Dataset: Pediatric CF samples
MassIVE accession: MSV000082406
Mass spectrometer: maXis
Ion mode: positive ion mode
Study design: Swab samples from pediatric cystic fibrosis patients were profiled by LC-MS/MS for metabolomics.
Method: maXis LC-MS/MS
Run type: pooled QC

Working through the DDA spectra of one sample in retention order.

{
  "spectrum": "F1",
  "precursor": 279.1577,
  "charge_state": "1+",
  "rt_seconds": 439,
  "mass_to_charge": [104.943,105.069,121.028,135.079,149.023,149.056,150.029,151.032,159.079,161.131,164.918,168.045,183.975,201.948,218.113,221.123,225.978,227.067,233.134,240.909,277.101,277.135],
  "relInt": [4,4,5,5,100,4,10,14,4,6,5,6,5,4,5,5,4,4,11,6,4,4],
  "assignment": ["","","C7H5O2+","C9H11O+","C8H5O3+","","","","C11H11O+","C12H17+","","","","","","","","","","","",""]
}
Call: Likely formula C16H22O4 ([M+H]+, ion C16H23O4+). Likely class: Benzene and substituted derivatives.
Chance of each structure for C16H22O4 [M+H]+: 0.19 Dibutyl phthalate, CCCCOC(=O)c1ccccc1C(=O)OCCCC | 0.06 2-O-butan-2-yl 1-O-butyl benzene-1,2-dicarboxylate, CCCCOC(=O)c1ccccc1C(=O)OC(C)CC | 0.05 Diisobutyl phthalate, CC(C)COC(=O)c1ccccc1C(=O)OCC(C)C | 0.05 Octyl hydrogen phthalate, CCCCCCCCOC(=O)c1ccccc1C(=O)O | 0.65 not listed

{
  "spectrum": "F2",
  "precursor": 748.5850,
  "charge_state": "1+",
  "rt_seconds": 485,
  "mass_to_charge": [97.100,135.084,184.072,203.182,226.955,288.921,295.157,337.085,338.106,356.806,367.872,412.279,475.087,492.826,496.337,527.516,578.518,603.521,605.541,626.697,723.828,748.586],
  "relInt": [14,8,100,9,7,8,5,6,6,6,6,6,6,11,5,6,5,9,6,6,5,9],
  "assignment": ["","","C5H15NO4P+","","","","","","","","","C19H43NO6P+","","","C24H51NO7P+","","","","","","","C41H83NO8P+ (precursor)"]
}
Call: [M+H]+ of PC 33:0, C41H82NO8P (rule-based lipid annotation).

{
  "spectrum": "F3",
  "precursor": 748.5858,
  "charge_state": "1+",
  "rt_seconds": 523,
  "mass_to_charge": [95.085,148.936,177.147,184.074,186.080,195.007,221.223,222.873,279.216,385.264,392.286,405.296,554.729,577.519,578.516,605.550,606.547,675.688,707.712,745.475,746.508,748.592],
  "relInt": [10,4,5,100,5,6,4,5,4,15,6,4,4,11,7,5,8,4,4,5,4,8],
  "assignment": ["C7H11+","","C9H21O3+","C5H15NO4P+","","","","","","","","","","C37H69O4+","","C39H73O4+","","","","","","C41H83NO8P+ (precursor)"]
}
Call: Fragments are those of a phosphatidylcholine. Mass fits PC 33:0, C41H82NO8P, as [M+H]+. Only the total of carbons and double bonds is known.

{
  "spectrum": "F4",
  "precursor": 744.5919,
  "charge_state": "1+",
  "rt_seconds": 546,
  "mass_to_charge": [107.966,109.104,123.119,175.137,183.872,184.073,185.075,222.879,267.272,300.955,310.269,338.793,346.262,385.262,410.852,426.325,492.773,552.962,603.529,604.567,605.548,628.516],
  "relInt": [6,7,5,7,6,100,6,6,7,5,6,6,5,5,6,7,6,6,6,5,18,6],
  "assignment": ["","","","","","C5H15NO4P+","","","","","","","","","","","","","","C39H74NO3+","C39H73O4+",""]
}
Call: Lipid: PC O-34:2 (C42H82NO7P, [M+H]+).

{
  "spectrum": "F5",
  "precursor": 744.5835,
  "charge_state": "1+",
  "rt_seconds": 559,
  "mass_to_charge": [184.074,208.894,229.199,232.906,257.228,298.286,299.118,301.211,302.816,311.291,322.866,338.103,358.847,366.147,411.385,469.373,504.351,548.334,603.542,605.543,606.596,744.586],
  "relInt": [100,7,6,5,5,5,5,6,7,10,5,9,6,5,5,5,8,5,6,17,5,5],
  "assignment": ["C5H15NO4P+","","","","","","","","","","","","","","","","","","","","","C42H83NO7P+ (precursor)"]
}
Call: ether phosphatidylcholine; PC O-34:2; C42H82NO7P; [M+H]+.

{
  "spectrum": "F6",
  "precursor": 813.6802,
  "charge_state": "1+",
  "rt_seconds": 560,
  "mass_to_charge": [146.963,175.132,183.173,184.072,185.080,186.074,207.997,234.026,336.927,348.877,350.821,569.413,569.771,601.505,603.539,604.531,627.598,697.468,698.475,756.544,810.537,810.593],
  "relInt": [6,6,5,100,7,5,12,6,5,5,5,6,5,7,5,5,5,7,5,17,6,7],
  "assignment": ["","C9H19O3+","","C5H15NO4P+","","","","","","","","","","C34H70N2O4P+","","","","","","","",""]
}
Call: Lipid: SM 42:2;O2 (C47H93N2O6P, [M+H]+).
